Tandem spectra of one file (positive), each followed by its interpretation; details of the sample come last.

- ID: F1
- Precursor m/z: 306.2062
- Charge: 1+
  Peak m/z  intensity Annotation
  306.2050         44 C18H28NO3+ precursor
  233.1168          9 C14H17O3+
  206.1175        100 C12H16NO2+
  183.1745          5 C12H23O+
  133.0285         17  C8H5O2+
   83.0861          5   C6H11+
ID: Composition C18H28NO3+; not identified further. Estimated probability 1.00. Retention time: 567 s.

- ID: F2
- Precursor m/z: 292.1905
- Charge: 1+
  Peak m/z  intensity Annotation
  275.1648          8 C17H23O3+
  274.1843         17
  257.1910         11
  257.1559          7
  257.1305         10
  246.1881          8
  199.1486          7  C15H19+
  165.1275         51 C11H17O+
  140.0708          7 C7H10NO2+
  137.1327         31  C10H17+
  128.0708        100 C6H10NO2+
  123.1174         10   C9H15+
  123.0807          9  C8H11O+
  121.1016         11   C9H13+
  119.0857          7   C9H11+
  113.0600          7  C6H9O2+
  111.0444          7  C6H7O2+
  109.1015         12   C8H13+
  109.0651         11   C7H9O+
  107.0861         11   C8H11+
   95.0861         19   C7H11+
   81.0705         13    C6H9+
ID: Composition C17H26NO3+; not identified further. Estimated probability 1.00. Retention time: 568 s.

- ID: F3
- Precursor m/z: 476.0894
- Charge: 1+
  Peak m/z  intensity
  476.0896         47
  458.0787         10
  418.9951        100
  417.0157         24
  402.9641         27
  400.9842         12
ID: Unknown. Retention time: 571 s.

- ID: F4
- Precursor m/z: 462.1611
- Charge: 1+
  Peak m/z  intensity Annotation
  444.1508        100 C19H26NO11+
  402.1039         39 C16H20NO11+
  361.0409          7 C13H13O12+
  308.0619         84 C10H14NO10+
  292.0306         19 C9H10NO10+
  285.0096         13 C7H9O12+
  284.0255         28 C7H10NO11+
  268.9782         14 C6H5O12+
  266.0148          4 C7H8NO10+
  171.0471          7
ID: Formula only (level 4): ion C19H28NO12+; adduct uncertain. Retention time: 576 s.

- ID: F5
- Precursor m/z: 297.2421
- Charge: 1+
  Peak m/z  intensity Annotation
  297.2392         18
  261.1851         31
  209.1900         19 C14H25O+
  191.1797         23  C14H23+
  153.0910         20 C9H13O2+
  151.1116         14 C10H15O+
  149.1325         25  C11H17+
  135.1169         82  C10H15+
  133.1011         23  C10H13+
  129.0911         30 C7H13O2+
  125.0962         33  C8H13O+
  123.1170         22   C9H15+
  121.1014         45   C9H13+
  119.0858         22   C9H11+
  113.0599         22  C6H9O2+
  111.0808        100  C7H11O+
  109.1015         74   C8H13+
  107.0859         56   C8H11+
   95.0860         49   C7H11+
   93.0704         36    C7H9+
   83.0862         28   C6H11+
   81.0705         26    C6H9+
ID: Composition C18H33O3+; not identified further. Estimated probability 1.00. Retention time: 576 s.

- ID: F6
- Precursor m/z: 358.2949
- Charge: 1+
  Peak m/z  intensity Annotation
  323.2216         40
  305.2480         36 C20H33O2+
  305.2114         47
  295.2266         46 C18H31O3+
  291.1967         26
  277.2162         57 C18H29O2+
  151.1480         35  C11H19+
  149.1329         32  C11H17+
  137.1328         25  C10H17+
  135.1171         42  C10H15+
  125.0963         24  C8H13O+
  123.1167         44   C9H15+
  123.0810         24  C8H11O+
  121.1013         51   C9H13+
  119.0854         28   C9H11+
  109.1015        100   C8H13+
  109.0649         35   C7H9O+
  107.0859         46   C8H11+
   95.0861         73   C7H11+
   93.0705         25    C7H9+
   83.0863         25   C6H11+
   81.0704         38    C6H9+
ID: Composition C20H40NO4+; not identified further. Estimated probability 0.99. Retention time: 577 s.

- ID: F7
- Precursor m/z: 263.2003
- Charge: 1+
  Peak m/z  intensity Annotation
  263.2004         56 C17H27O2+ precursor
  245.1900         51 C17H25O+
  231.1383         17
  227.1794         30  C17H23+
  203.0891         32
  189.0730         46
  175.0576         70
  161.0419         21
  151.1117         27 C10H15O+
  147.1168         20  C11H15+
  137.0962        100  C9H13O+
  135.1170         32  C10H15+
  133.1013         23  C10H13+
  123.1171         21   C9H15+
  123.0808         17  C8H11O+
  121.1014         37   C9H13+
  119.0858         20   C9H11+
  109.1016         47   C8H13+
  107.0860         29   C8H11+
   95.0860         50   C7H11+
   93.0703         19    C7H9+
   81.0704         30    C6H9+
ID: Composition C17H27O2+; not identified further. Estimated probability 1.00. Retention time: 578 s.

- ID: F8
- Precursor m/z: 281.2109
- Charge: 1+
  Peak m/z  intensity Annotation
  281.2094         13 C17H29O3+ precursor
  263.2005         40 C17H27O2+
  245.1900         35 C17H25O+
  227.1792         22  C17H23+
  161.1325         13  C12H17+
  155.1065         23
  151.1118         21 C10H15O+
  147.1168         15  C11H15+
  137.0961         87  C9H13O+
  135.1169        100  C10H15+
  133.1013         20  C10H13+
  123.1170         19   C9H15+
  121.1014         32   C9H13+
  119.0856         19   C9H11+
  111.0807         43  C7H11O+
  109.1015         89   C8H13+
  107.0859         42   C8H11+
   97.0653         14   C6H9O+
   95.0860         59   C7H11+
   93.0704         29    C7H9+
   83.0861         21   C6H11+
   81.0704         30    C6H9+
ID: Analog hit: FA 18:2;O3 | [M+H-2H2O]+ | delta -12.0000 | -C. Ion formula C17H29O3+. The formula is firmer than the structure. Retention time: 578 s.

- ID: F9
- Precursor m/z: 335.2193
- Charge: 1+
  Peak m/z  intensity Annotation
  335.2190        100 C18H32NaO4+ precursor
  317.2086         38 C18H30NaO3+
  289.2137          4 C17H30NaO2+
  273.2185         10 C17H30NaO+
  247.2031         43 C15H28NaO+
  111.0055          2 C3H4NaO3+
ID: C18H32NaO4+; most likely C18H32O4 as [M+Na]+. No structure assigned. Estimated probability 0.99. Retention time: 579 s.

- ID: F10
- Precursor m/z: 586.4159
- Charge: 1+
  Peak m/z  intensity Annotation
  175.1330          6 C9H19O3+
  145.0859         24 C7H13O3+
  117.0912         12 C6H13O2+
   89.0603          4  C4H9O2+
   87.0446        100  C4H7O2+
ID: C28H60NO11+; most likely C28H56O11 as [M+NH4]+. No structure assigned. Estimated probability 0.94. Retention time: 580 s.

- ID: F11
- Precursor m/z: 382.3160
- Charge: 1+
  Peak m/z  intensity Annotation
  365.2896         21 C19H41O6+
  347.2213          9
  341.2076          7
  174.0820          6
  173.1536        100 C10H21O2+
  173.0786         14
  172.0662         40
  171.0627         93
  147.1167          7  C11H15+
  137.0959          7  C9H13O+
  133.1011          8  C10H13+
  123.1169          7   C9H15+
  123.0806          6  C8H11O+
  121.1013          9   C9H13+
  117.0913         44 C6H13O2+
  115.1120         50  C7H15O+
  109.1015         13   C8H13+
  107.0859          8   C8H11+
  101.0965          9  C6H13O+
   95.0857         10   C7H11+
   85.0290         43  C4H5O2+
   81.0705         13    C6H9+
ID: C19H44NO6+; most likely C19H40O6 as [M+NH4]+. No structure assigned. Class: Organooxygen compounds. Estimated probability 0.94. Retention time: 581 s.

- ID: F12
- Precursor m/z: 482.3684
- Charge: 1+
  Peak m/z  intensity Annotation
  465.3425          5 C24H49O8+
  347.9564          5
  253.2159          6 C16H29O2+
  215.1642          7 C12H23O3+
  175.1332          7 C9H19O3+
  157.1223        100 C9H17O2+
  117.0913         15 C6H13O2+
  115.0756         39 C6H11O2+
  101.0965          9  C6H13O+
   99.0809         29  C6H11O+
   97.0652         10   C6H9O+
   81.0705         15    C6H9+
ID: C24H52NO8+; most likely C24H48O8 as [M+NH4]+. No structure assigned. Estimated probability 0.93. Retention time: 582 s.

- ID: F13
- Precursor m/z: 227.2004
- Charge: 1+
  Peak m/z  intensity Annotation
  227.2008         11 C14H27O2+ precursor
  191.1795         72  C14H23+
  186.1850         10
  153.1275          9 C10H17O+
  151.1481         85  C11H19+
  149.1325         53  C11H17+
  139.0751         11
  135.1169         49
  127.1119          9  C8H15O+
  124.0216         20
  123.1171         43   C9H15+
  121.1014         74   C9H13+
  109.1015         94   C8H13+
  107.0859         42   C8H11+
  100.1125         15
   97.1017         12   C7H13+
   95.0860        100   C7H11+
   93.0704         19    C7H9+
   90.9772         50
   85.0654         19   C5H9O+
   83.0861         26   C6H11+
   81.0705         29    C6H9+
ID: Composition C14H27O2+; not identified further. Estimated probability 1.00. Retention time: 582 s.

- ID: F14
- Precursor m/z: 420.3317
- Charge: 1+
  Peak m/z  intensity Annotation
  209.1899          6 C14H25O+
  195.1226        100 C8H19O5+
  191.1793         21  C14H23+
  177.1121          7
  153.1273         16 C10H17O+
  151.0965         18 C6H15O4+
  149.1324          9  C11H17+
  135.1168         88  C10H15+
  133.0860         29
  125.0962          7  C8H13O+
  121.1013         21   C9H13+
  119.0856          5   C9H11+
  109.1014         22   C8H13+
  107.0858         27   C8H11+
  107.0707          5 C4H11O3+
   97.0652          8   C6H9O+
   95.0860         32   C7H11+
   93.0703         13    C7H9+
   89.0602         52
   83.0861         13   C6H11+
ID: C22H46NO6+; most likely C22H42O6 as [M+NH4]+. No structure assigned. Estimated probability 0.91. Retention time: 583 s.

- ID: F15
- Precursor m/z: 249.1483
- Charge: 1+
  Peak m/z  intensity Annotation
  249.1484         73 C15H21O3+ precursor
  231.1379        100 C15H19O2+
  213.1275          7 C15H17O+
  203.1432          4 C14H19O+
  193.0859          6 C11H13O3+
  189.1274          5 C13H17O+
  179.0703         38 C10H11O3+
  175.0754          8 C11H11O2+
  137.1325          6  C10H17+
  121.1014         17   C9H13+
  113.0236          8  C5H5O3+
   95.0860          6   C7H11+
   81.0705          5    C6H9+
ID: C15H21O3+; most likely C15H20O3 as [M+H]+. No structure assigned. Estimated probability 0.77. Retention time: 583 s.

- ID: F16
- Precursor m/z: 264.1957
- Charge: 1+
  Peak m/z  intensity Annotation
  264.1956        100 C16H26NO2+ precursor
  247.0781         10
  191.1066          7 C12H15O2+
  190.0763          7
  170.1179         15 C9H16NO2+
  165.1277         14 C11H17O+
  163.1115          7 C11H15O+
  149.0961          8 C10H13O+
  147.1169         34  C11H15+
  145.1008         10  C11H13+
  142.0863         35 C7H12NO2+
  131.0857         15  C10H11+
  121.1015          8   C9H13+
  119.0857         11   C9H11+
  109.0655          9   C7H9O+
  107.0860         50   C8H11+
  105.0702         15    C8H9+
   95.0858          8   C7H11+
   93.0703         16    C7H9+
   91.0547          8    C7H7+
   81.0705         10    C6H9+
   79.0549         25    C6H7+
ID: Composition C16H26NO2+; not identified further. Estimated probability 1.00. Retention time: 584 s.

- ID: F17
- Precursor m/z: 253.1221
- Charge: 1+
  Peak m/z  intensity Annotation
  253.1221         66 C17H17O2+ precursor
  235.1116        100 C17H15O+
  220.0881          5
  207.0804         11 C15H11O+
  175.0753         83 C11H11O2+
  141.0911          4
  135.1169          5
  119.0858          4   C9H11+
  109.1014          5
  105.0338          5   C7H5O+
   95.0860          6   C7H11+
ID: C17H17O2+; most likely C17H16O2 as [M+H]+. No structure assigned. Estimated probability 0.97. Retention time: 586 s.

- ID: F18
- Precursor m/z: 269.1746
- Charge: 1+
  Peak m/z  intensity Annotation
  269.1728         13 C15H25O4+ precursor
  251.2006         16
  237.1487          5 C14H21O3+
  195.1380        100 C12H19O2+
  193.1587         10 C13H21O+
  191.1431          7 C13H19O+
  175.1482          8  C13H19+
  167.1430          9 C11H19O+
  151.1482         13  C11H19+
  149.1324         16  C11H17+
  139.0753         13 C8H11O2+
  137.0961         11  C9H13O+
  135.1168          7  C10H15+
  135.0804         13  C9H11O+
  125.0963          7  C8H13O+
  123.1171          6   C9H15+
  121.1014          6   C9H13+
  111.0808          6  C7H11O+
  109.1015         27   C8H13+
  107.0859          8   C8H11+
   95.0860         12   C7H11+
   81.0715          6
ID: C15H25O4+; most likely C15H24O4 as [M+H]+. No structure assigned. Estimated probability 0.91. Retention time: 587 s.

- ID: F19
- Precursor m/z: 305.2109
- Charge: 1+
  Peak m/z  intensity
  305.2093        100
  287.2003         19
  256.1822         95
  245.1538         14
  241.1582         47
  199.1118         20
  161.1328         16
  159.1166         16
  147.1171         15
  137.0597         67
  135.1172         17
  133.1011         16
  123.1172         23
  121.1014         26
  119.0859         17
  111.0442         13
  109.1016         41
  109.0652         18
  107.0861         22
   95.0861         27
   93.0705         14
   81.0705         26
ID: No annotation. Retention time: 587 s.

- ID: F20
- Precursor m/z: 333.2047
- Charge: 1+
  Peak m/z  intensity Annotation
  333.2040        100 C20H29O4+ precursor
  315.1959          7
  314.9814          5
  287.2008          5 C19H27O2+
  256.2274          6
  173.1321          5  C13H17+
  159.1172          5  C12H15+
  149.0962         14 C10H13O+
  145.1013          6  C11H13+
  137.0963          5  C9H13O+
  133.1013          5  C10H13+
  123.1172          5   C9H15+
  123.0808          8  C8H11O+
  121.1015          9   C9H13+
  119.0859          6   C9H11+
  109.1016         12   C8H13+
  107.0860          7   C8H11+
  105.0702          5    C8H9+
  105.0340          6
   95.0860         13   C7H11+
   93.0704          7    C7H9+
   81.0704          9    C6H9+
ID: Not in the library, but it fragments like 7-ethenyl-1,4a,7-trimethyl-6-oxo-2,3,4,8,8a,9,10,10a-octahydrophenanthrene-1-carboxylic acid (C=CC1(C)CC2CCC3C(C)(C(=O)O)CCCC3(C)C2=CC1=O) offset by +15.9949 = +O. Ion C20H29O4+, neutral C20H28O4. The formula is firmer than the structure. Retention time: 589 s.

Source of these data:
Source given for the study: environmental samples
Mass spectrometer: Q Exactive
Preparation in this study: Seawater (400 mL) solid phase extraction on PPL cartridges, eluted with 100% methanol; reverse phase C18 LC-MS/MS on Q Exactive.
Sample metadata: setting: nearshore; material: seawater dissolved organic matter; extract: solid phase extraction (PPL), methanol elution; method: C18 reverse phase, Q Exactive; depth (m): 14
Study: DOM samples from Aruba 2019
